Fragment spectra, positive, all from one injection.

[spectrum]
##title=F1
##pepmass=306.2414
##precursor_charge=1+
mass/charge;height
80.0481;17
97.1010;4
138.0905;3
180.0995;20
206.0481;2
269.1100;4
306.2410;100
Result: Composition C19H32NO2+; not identified further. It comes off at 277 s.
Peak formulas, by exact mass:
- 80.0481 C5H6N+
- 97.1010 C7H13+
- 138.0905 C8H12NO+ (C11H20O lost)
- 180.0995 C10H14NO2+ (C9H18 lost)
- 306.2410 precursor

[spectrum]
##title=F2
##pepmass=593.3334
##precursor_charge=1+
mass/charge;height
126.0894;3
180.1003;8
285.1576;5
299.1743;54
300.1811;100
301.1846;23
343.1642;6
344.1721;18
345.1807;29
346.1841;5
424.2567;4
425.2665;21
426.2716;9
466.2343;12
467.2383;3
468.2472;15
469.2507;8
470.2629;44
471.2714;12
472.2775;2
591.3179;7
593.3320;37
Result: Likely formula C33H44N4O6 ([M+H]+, ion C33H45N4O6+). It comes off at 260 s.
Possible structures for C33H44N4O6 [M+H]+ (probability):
- Urobilinogen, CCC1=C(C)C(Cc2[nH]c(Cc3[nH]c(CC4NC(=O)C(C)=C4CC)c(C)c3CCC(=O)O)c(CCC(=O)O)c2C)NC1=O 0.49
- CCC=C(C)C(Cc1[nH]c(C=C2N=C(CC3NC(=O)C(C)=C3CC)C(C)=C2CCC(=O)O)c(CCC(=O)O)c1C)NC=O 0.04
- other 0.47
Peak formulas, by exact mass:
- 180.1003 C10H14NO2+
- 285.1576 C17H21N2O2+
- 299.1743 C23H23+
- 300.1811 C18H24N2O2+•
- 343.1642 C24H23O2+
- 344.1721 C22H22N3O+
- 345.1807 C24H25O2+
- 425.2665 C28H33N4+ (C5H12O6 lost)
- 466.2343 C31H32NO3+ (C2H13N3O3 lost)
- 468.2472 C31H34NO3+ (C2H11N3O3 lost)
- 469.2507 C28H37O6+ (C5H8N4 lost)
- 470.2629 C31H36NO3+ (C2H9N3O3 lost)
- 593.3320 precursor

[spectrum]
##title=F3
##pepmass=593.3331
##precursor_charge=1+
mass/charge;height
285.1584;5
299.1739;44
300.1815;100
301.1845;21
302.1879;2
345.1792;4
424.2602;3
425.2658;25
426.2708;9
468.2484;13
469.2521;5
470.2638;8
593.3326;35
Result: Likely formula C33H44N4O6 ([M+H]+, ion C33H45N4O6+). It comes off at 259 s.
Possible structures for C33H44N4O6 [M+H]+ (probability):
- Urobilinogen, CCC1=C(C)C(Cc2[nH]c(Cc3[nH]c(CC4NC(=O)C(C)=C4CC)c(C)c3CCC(=O)O)c(CCC(=O)O)c2C)NC1=O 0.49
- CCC=C(C)C(Cc1[nH]c(C=C2N=C(CC3NC(=O)C(C)=C3CC)C(C)=C2CCC(=O)O)c(CCC(=O)O)c1C)NC=O 0.04
- other 0.47
Peak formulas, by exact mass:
- 300.1815 C18H24N2O2+•
- 468.2484 C31H34NO3+ (C2H11N3O3 lost)
- 470.2638 C31H36NO3+ (C2H9N3O3 lost)
- 593.3326 precursor

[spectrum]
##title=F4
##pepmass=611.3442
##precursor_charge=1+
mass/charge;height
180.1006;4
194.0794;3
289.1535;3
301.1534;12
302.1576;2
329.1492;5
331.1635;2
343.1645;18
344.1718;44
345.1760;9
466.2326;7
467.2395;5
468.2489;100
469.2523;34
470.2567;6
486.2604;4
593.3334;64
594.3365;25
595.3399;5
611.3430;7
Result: Likely formula C33H46N4O7 ([M+H]+, ion C33H47N4O7+). It comes off at 236 s.
Possible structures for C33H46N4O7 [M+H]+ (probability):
- CCC1C(C=C2NC(Cc3[nH]c(CC4NC(=O)C(C(C)O)=C4C)c(C)c3CCC(=O)O)=C(CCC(=O)O)C2C)NC(=O)C1C 0.06
- CC=C1C(O)NC(Cc2[nH]c(C=c3[nH]c(=C(O)C4NC(=O)C(C)C4CC)c(C)c3CCC(=O)O)c(CCC(=O)O)c2C)C1C 0.06
- other 0.88
Peak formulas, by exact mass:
- 180.1006 C10H14NO2+
- 329.1492 C23H21O2+
- 343.1645 C24H23O2+
- 344.1718 C22H22N3O+
- 466.2326 C31H32NO3+ (C2H15N3O4 lost)
- 468.2489 C31H34NO3+ (C2H13N3O4 lost)
- 611.3430 precursor

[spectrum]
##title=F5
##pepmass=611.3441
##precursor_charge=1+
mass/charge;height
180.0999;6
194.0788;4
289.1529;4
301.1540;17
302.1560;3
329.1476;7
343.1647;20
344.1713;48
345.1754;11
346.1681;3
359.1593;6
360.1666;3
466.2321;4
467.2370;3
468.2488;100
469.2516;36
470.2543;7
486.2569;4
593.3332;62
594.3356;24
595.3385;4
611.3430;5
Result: Likely formula C33H46N4O7 ([M+H]+, ion C33H47N4O7+). Likely class: Tetrapyrroles and derivatives. It comes off at 238 s.
Possible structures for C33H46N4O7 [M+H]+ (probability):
- CCC1C(C=C2NC(Cc3[nH]c(CC4NC(=O)C(C(C)O)=C4C)c(C)c3CCC(=O)O)=C(CCC(=O)O)C2C)NC(=O)C1C 0.06
- CC=C1C(O)NC(Cc2[nH]c(C=c3[nH]c(=C(O)C4NC(=O)C(C)C4CC)c(C)c3CCC(=O)O)c(CCC(=O)O)c2C)C1C 0.06
- other 0.88
Peak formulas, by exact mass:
- 180.0999 C10H14NO2+
- 194.0788 C10H12NO3+
- 301.1540 C22H21O+
- 343.1647 C24H23O2+
- 344.1713 C22H22N3O+
- 359.1593 C24H23O3+
- 468.2488 C31H34NO3+ (C2H13N3O4 lost)
- 611.3430 precursor

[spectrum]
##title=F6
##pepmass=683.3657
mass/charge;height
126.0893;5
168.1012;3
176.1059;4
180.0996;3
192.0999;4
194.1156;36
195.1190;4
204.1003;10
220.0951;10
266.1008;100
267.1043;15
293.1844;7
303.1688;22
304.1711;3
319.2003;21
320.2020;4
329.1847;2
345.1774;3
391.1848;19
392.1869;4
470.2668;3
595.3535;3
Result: No annotation. It comes off at 278 s.

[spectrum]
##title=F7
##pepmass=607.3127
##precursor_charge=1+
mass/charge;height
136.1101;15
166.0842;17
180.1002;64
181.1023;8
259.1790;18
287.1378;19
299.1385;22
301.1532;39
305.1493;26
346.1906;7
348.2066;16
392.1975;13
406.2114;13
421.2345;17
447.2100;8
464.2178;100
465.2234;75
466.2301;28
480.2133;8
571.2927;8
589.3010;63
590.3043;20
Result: Likely formula C33H42N4O7 ([M+H]+, ion C33H43N4O7+). Likely class: Tetrapyrroles and derivatives. It comes off at 280 s.
Peak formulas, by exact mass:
- 136.1101 C9H14N+
- 166.0842 C9H12NO2+
- 180.1002 C10H14NO2+
- 259.1790 C16H23N2O+
- 299.1385 C22H19O+
- 301.1532 C20H19N3+•
- 305.1493 C21H21O2+
- 406.2114 C26H30O4+•
- 464.2178 C31H30NO3+ (C2H13N3O4 lost)
- 465.2234 C28H33O6+ (C5H10N4O lost)
- 480.2133 C31H30NO4+ (C2H13N3O3 lost)

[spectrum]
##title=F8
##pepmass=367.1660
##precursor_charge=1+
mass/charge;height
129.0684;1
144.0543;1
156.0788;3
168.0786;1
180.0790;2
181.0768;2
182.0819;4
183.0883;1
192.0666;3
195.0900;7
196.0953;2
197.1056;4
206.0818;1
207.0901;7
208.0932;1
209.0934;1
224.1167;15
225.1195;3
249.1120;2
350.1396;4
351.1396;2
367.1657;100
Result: [M+H]+ of C22H18N6. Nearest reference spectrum Rilpivirine, Cc1cc(C=CC#N)cc(C)c1Nc1ccnc(Nc2ccc(C#N)cc2)n1; the fit is partial, so an isomer is as likely. It comes off at 265 s.
Peak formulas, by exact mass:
- 129.0684 C10H9+
- 144.0543 C8H6N3+
- 156.0788 C11H10N+
- 168.0786 C12H10N+ (C10H9N5 lost)
- 180.0790 C13H10N+ (C9H9N5 lost)
- 182.0819 C12H10N2+•
- 192.0666 C13H8N2+•
- 195.0900 C13H11N2+ (C9H8N4 lost)
- 197.1056 C13H13N2+ (C9H6N4 lost)
- 207.0901 C14H11N2+ (C8H8N4 lost)
- 224.1167 C14H14N3+ (C8H5N3 lost)
- 249.1120 C15H13N4+ (C7H6N2 lost)
- 367.1657 precursor

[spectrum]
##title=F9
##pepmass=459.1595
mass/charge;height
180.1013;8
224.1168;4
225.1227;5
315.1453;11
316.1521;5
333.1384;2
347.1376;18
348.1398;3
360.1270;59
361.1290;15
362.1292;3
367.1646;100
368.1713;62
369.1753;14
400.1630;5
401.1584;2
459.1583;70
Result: Unknown. It comes off at 235 s.

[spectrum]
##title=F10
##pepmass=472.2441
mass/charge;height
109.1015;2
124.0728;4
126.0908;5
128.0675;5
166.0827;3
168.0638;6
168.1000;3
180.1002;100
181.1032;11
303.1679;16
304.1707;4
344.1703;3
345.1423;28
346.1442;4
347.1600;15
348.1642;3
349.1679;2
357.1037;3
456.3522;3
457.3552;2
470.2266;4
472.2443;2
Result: No annotation. It comes off at 241 s.

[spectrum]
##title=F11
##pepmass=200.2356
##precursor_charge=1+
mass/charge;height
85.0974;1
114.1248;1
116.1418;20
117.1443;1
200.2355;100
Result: Composition C13H30N+; not identified further. It comes off at 275 s.
Peak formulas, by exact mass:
- 116.1418 C7H18N+ (C6H12 lost)
- 200.2355 precursor

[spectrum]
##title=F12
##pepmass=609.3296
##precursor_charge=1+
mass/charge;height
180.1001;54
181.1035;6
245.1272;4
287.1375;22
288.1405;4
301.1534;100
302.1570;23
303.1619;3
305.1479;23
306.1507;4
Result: Composition C33H45N4O7+; not identified further. It comes off at 289 s.
Peak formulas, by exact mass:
- 180.1001 C10H14NO2+
- 287.1375 C19H17N3+•

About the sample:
Sample origin: Homo sapiens
Instrument: maXis
Preparation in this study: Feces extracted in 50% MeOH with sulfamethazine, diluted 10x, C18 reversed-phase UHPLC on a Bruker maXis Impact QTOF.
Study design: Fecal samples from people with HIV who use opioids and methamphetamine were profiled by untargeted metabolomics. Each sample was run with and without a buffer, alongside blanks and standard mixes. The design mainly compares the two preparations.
Run details: treatment: no buffer; clinical group: HIV infection with opioid and methamphetamine addiction; material: feces; method: C18 RP-UHPLC, Bruker maXis Impact; extract: 50% methanol
Study: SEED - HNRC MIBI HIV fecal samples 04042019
Keywords: CMI, SEED, HIV, fecal, Human
